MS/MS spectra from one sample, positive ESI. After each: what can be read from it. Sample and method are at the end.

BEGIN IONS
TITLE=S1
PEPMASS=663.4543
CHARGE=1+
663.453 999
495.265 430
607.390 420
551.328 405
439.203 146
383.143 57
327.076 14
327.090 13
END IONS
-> [M+H]+, C42H63O4P, CC(C)(C)c1ccc(OP(=O)(Oc2ccc(C(C)(C)C)cc2C(C)(C)C)Oc2ccc(C(C)(C)C)cc2C(C)(C)C)c(C(C)(C)C)c1, Tris(2,4-di-tert-butylphenyl)phosphate [level 2]. Compound class: Organic acids and derivatives / Organic phosphoric acids and derivatives. RT = 458 s.
Fragment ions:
383.143 = C22H24O4P+
439.203 = C26H32O4P+
495.265 = C30H40O4P+
551.328 = C34H48O4P+
607.390 = C38H56O4P+
663.453 = C42H64O4P+ precursor

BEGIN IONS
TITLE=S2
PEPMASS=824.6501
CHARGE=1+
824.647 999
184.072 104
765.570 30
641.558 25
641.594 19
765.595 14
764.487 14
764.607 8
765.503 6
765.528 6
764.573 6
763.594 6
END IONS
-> [M+H]+ of PC O-40:4, C48H90NO7P (rule-based lipid annotation). RT = 459 s.
Fragment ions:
184.072 = C9H12O4+•
824.647 = C48H91NO7P+ precursor

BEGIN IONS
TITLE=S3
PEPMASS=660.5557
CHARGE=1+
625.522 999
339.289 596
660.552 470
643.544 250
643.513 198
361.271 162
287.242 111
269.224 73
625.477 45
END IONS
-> diacylglycerol; DG 18:1_20:4; C41H70O5; [M+NH4]+. RT = 460 s.
Fragment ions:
339.289 = C21H39O3+
625.522 = C41H69O4+
660.552 = C41H74NO5+ precursor

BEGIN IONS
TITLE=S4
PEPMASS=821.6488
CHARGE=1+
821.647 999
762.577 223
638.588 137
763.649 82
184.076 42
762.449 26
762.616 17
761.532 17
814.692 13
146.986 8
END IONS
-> Ion C46H91N2NaO6P+, likely [M+Na]+ of C46H91N2O6P; structure open. Likely class: Sphingolipids. Estimated probability 0.95. RT = 461 s.
Fragment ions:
184.076 = C12H10NO+
762.577 = C43H82NNaO6P+
821.647 = C46H91N2NaO6P+ precursor

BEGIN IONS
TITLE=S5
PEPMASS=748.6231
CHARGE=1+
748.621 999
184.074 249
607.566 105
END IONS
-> Lipid PC O-34:0 (C42H86NO7P, [M+H]+); chains and positions are not fixed. Estimated probability 1.00. RT = 465 s.
Fragment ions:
184.074 = C5H15NO4P+
607.566 = C39H75O4+
748.621 = C42H87NO7P+ precursor

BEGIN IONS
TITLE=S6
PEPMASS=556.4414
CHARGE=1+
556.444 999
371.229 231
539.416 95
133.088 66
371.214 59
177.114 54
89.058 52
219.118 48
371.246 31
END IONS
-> Composition C28H62NO9+; not identified further. Likely class: Organooxygen compounds. Estimated probability 0.99. RT = 470 s.
Fragment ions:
371.229 = C16H35O9+
539.416 = C28H59O9+
556.444 = C28H62NO9+ precursor

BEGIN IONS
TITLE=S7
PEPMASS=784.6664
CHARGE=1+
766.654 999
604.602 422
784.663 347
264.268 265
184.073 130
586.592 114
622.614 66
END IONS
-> Ion C46H90NO8+, likely [M+H]+ of C46H89NO8; structure open. Likely class: Sphingolipids. Estimated probability 1.00. RT = 471 s.
Fragment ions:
184.073 = C9H12O4+•
264.268 = C18H34N+
586.592 = C40H76NO+
604.602 = C40H78NO2+
622.614 = C40H80NO3+
766.654 = C46H88NO7+
784.663 = C46H90NO8+ precursor

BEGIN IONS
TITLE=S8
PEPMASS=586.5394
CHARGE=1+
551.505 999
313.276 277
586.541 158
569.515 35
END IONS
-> Composition C35H72NO5+; not identified further. Likely class: Glycerolipids. Estimated probability 1.00. RT = 474 s.
Fragment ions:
313.276 = C22H35N+•
551.505 = C35H67O4+
586.541 = C35H72NO5+ precursor

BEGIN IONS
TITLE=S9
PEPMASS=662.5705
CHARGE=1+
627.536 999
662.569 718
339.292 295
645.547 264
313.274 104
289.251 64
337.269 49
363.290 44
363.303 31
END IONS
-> Composition C41H76NO5+; not identified further. Likely class: Glycerolipids. Estimated probability 0.99. RT = 474 s.
Fragment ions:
289.251 = C20H33O+
313.274 = C19H37O3+
339.292 = C24H37N+•
363.290 = C23H39O3+
627.536 = C41H71O4+
645.547 = C41H73O5+
662.569 = C41H76NO5+ precursor

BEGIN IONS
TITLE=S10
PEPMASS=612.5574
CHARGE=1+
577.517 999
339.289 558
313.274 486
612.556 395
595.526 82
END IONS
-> DG 16:0_18:1, C37H70O5, [M+NH4]+; diacylglycerol by its class-specific fragments. RT = 475 s.
Fragment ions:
313.274 = C19H37O3+
339.289 = C21H39O3+
577.517 = C37H69O4+
612.556 = C37H74NO5+ precursor

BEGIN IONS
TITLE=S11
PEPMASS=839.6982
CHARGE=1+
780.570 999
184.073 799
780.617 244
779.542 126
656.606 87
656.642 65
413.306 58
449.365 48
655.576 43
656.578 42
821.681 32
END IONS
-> Level 3: SM 44:3;O2 | C49H95N2O6P | [M+H]+. Only the total of carbons and double bonds is known. RT = 476 s.
Fragment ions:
184.073 = C5H15NO4P+
655.576 = C40H80O4P+

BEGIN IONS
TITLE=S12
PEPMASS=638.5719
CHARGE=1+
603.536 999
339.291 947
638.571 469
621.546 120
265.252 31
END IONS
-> Level 3: DG 18:1_18:1 | C39H72O5 | [M+NH4]+. RT = 481 s.
Fragment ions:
339.291 = C21H39O3+
603.536 = C39H71O4+
621.546 = C39H73O5+
638.571 = C39H76NO5+ precursor

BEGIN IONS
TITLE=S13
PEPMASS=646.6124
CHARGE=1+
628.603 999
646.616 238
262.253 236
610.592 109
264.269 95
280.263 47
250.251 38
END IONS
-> Ion C42H80NO3+, likely [M+H]+ of C42H79NO3; structure open. Likely class: Sphingolipids. Estimated probability 0.99. RT = 485 s.
Fragment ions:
262.253 = C18H32N+
264.269 = C18H34N+
280.263 = C18H34NO+
610.592 = C42H76NO+
628.603 = C42H78NO2+
646.616 = C42H80NO3+ precursor

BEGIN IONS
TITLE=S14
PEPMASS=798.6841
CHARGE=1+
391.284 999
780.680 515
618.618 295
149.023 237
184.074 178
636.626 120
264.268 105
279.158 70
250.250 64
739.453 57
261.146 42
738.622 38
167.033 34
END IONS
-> Ion C47H92NO8+, likely [M+H]+ of C47H91NO8; structure open. Estimated probability 0.98. RT = 489 s.
Fragment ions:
149.023 = C8H5O3+
184.074 = C9H12O4+•
264.268 = C18H34N+
279.158 = C16H23O4+
391.284 = C24H39O4+
618.618 = C41H80NO2+
636.626 = C41H82NO3+

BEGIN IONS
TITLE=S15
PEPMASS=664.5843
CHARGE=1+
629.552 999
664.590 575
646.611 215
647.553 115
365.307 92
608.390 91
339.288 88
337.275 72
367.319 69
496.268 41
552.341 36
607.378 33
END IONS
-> Ion C41H78NO5+, likely [M+NH4]+ of C41H74O5; structure open. Likely class: Glycerolipids. Estimated probability 0.98. RT = 491 s.
Fragment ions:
337.275 = C21H37O3+
339.288 = C21H39O3+
367.319 = C23H43O3+
629.552 = C41H73O4+
664.590 = C41H78NO5+ precursor

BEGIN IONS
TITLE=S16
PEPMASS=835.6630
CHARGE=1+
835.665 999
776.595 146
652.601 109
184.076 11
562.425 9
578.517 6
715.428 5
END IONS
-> Lipid SM 42:2;O2 (C47H93N2O6P, [M+Na]+); chains and positions are not fixed. Estimated probability 0.95. RT = 492 s.
Fragment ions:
184.076 = C12H10NO+
562.425 = C30H61NO6P+
776.595 = C44H84NNaO6P+
835.665 = C47H93N2NaO6P+ precursor

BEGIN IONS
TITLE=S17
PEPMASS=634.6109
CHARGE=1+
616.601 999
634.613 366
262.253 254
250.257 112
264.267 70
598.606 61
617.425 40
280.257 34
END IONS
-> Ion C41H80NO3+, likely [M+H]+ of C41H79NO3; structure open. Estimated probability 0.99. RT = 496 s.
Fragment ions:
262.253 = C18H32N+
264.267 = C18H34N+
616.601 = C41H78NO2+
634.613 = C41H80NO3+ precursor

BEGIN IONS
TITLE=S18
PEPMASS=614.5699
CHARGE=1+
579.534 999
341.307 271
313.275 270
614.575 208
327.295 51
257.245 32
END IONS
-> diacylglycerol; DG 16:0_18:0; C37H72O5; [M+NH4]+. RT = 498 s.
Fragment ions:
313.275 = C19H37O3+
579.534 = C37H71O4+
614.575 = C37H76NO5+ precursor

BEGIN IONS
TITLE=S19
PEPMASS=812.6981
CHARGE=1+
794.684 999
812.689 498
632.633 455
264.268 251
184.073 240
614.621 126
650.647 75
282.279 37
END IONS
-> Ion C48H94NO8+, likely [M+H]+ of C48H93NO8; structure open. Likely class: Sphingolipids. Estimated probability 1.00. RT = 501 s.
Fragment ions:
184.073 = C9H12O4+•
264.268 = C18H34N+
614.621 = C42H80NO+
632.633 = C42H82NO2+
650.647 = C42H84NO3+
794.684 = C48H92NO7+
812.689 = C48H94NO8+ precursor

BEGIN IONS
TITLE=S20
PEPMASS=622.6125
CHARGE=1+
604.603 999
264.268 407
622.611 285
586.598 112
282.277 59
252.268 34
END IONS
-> Lipid: Cer 18:1;O2/22:0 (C40H79NO3, [M+H]+). RT = 506 s.
Fragment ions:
264.268 = C18H34N+
282.277 = C18H36NO+
604.603 = C40H78NO2+
622.611 = C40H80NO3+ precursor

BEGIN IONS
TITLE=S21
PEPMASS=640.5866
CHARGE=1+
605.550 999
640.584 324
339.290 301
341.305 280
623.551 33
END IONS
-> Ion C39H78NO5+, likely [M+NH4]+ of C39H74O5; structure open. Likely class: Glycerolipids. Estimated probability 1.00. RT = 506 s.
Fragment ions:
339.290 = C21H39O3+
341.305 = C21H41O3+
605.550 = C39H73O4+
640.584 = C39H78NO5+ precursor

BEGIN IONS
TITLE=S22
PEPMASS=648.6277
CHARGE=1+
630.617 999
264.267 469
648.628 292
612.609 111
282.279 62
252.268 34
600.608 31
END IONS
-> [M+H]+ of Cer 18:1;O2/24:1, C42H81NO3 (rule-based lipid annotation). Double-bond positions are not determined. RT = 506 s.
Fragment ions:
264.267 = C18H34N+
282.279 = C18H36NO+
612.609 = C42H78NO+
630.617 = C42H80NO2+
648.628 = C42H82NO3+ precursor

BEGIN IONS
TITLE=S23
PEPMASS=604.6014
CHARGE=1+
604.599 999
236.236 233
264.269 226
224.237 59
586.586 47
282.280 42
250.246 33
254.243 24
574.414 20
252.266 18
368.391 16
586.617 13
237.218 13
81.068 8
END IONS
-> Composition C40H78NO2+; not identified further. Likely class: Sphingolipids. Estimated probability 0.99. RT = 508 s.
Fragment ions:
224.237 = C15H30N+
236.236 = C16H30N+
264.269 = C18H34N+
282.280 = C18H36NO+
604.599 = C40H78NO2+ precursor

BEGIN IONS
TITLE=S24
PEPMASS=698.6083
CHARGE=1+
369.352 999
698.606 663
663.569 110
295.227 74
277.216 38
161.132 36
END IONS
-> Ion C45H80NO4+, likely [M+NH4]+ of C45H76O4; structure open. Likely class: Steroids and steroid derivatives. Estimated probability 0.99. RT = 511 s.
Fragment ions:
295.227 = C18H31O3+
369.352 = C27H45+
663.569 = C45H75O3+
698.606 = C45H80NO4+ precursor

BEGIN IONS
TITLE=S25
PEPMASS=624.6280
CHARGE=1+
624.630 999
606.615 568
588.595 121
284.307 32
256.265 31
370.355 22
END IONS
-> Ion C40H82NO3+, likely [M+H]+ of C40H81NO3; structure open. Likely class: Sphingolipids. Estimated probability 0.92. RT = 518 s.
Fragment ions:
606.615 = C40H80NO2+
624.630 = C40H82NO3+ precursor

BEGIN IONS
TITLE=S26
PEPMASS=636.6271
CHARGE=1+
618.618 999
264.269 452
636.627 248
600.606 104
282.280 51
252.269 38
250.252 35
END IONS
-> [M+H]+ of Cer 18:1;O2/23:0, C41H81NO3 (rule-based lipid annotation). RT = 519 s.
Fragment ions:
264.269 = C18H34N+
282.280 = C18H36NO+
600.606 = C41H78NO+
618.618 = C41H80NO2+
636.627 = C41H82NO3+ precursor

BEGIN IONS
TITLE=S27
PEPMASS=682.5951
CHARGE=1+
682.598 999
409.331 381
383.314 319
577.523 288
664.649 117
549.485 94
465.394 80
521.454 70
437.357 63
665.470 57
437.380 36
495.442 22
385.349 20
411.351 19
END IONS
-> Composition C41H80NO6+; not identified further. Likely class: Glycerolipids. Estimated probability 1.00. RT = 529 s.
Fragment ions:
383.314 = C23H43O4+
409.331 = C25H45O4+
465.394 = C29H53O4+
495.442 = C31H59O4+
521.454 = C33H61O4+
549.485 = C35H65O4+
577.523 = C40H67NO+•
682.598 = C41H80NO6+ precursor

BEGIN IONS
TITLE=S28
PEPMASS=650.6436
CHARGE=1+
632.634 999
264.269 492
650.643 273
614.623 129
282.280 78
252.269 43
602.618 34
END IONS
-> Lipid: Cer 18:1;O2/24:0 (C42H83NO3, [M+H]+). Double-bond positions are not determined. RT = 532 s.
Fragment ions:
252.269 = C17H34N+
264.269 = C18H34N+
282.280 = C18H36NO+
614.623 = C42H80NO+
632.634 = C42H82NO2+
650.643 = C42H84NO3+ precursor

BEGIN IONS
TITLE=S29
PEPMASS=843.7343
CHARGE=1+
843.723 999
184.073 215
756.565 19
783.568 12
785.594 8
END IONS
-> SM 44:1;O2, C49H99N2O6P, [M+H]+; sphingomyelin by its class-specific fragments. RT = 537 s.
Fragment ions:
184.073 = C5H15NO4P+
843.723 = C49H100N2O6P+ precursor

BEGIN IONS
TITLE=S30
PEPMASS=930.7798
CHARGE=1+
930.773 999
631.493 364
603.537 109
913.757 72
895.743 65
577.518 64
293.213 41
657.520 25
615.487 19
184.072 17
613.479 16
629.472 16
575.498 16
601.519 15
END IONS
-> Best ion formula, uncertain: C57H104NO8+. RT = 537 s.
Fragment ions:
293.213 = C18H29O3+
577.518 = C37H69O4+
601.519 = C39H69O4+
603.537 = C39H71O4+
613.479 = C39H65O5+
631.493 = C39H67O6+
895.743 = C57H99O7+
930.773 = C57H104NO8+ precursor

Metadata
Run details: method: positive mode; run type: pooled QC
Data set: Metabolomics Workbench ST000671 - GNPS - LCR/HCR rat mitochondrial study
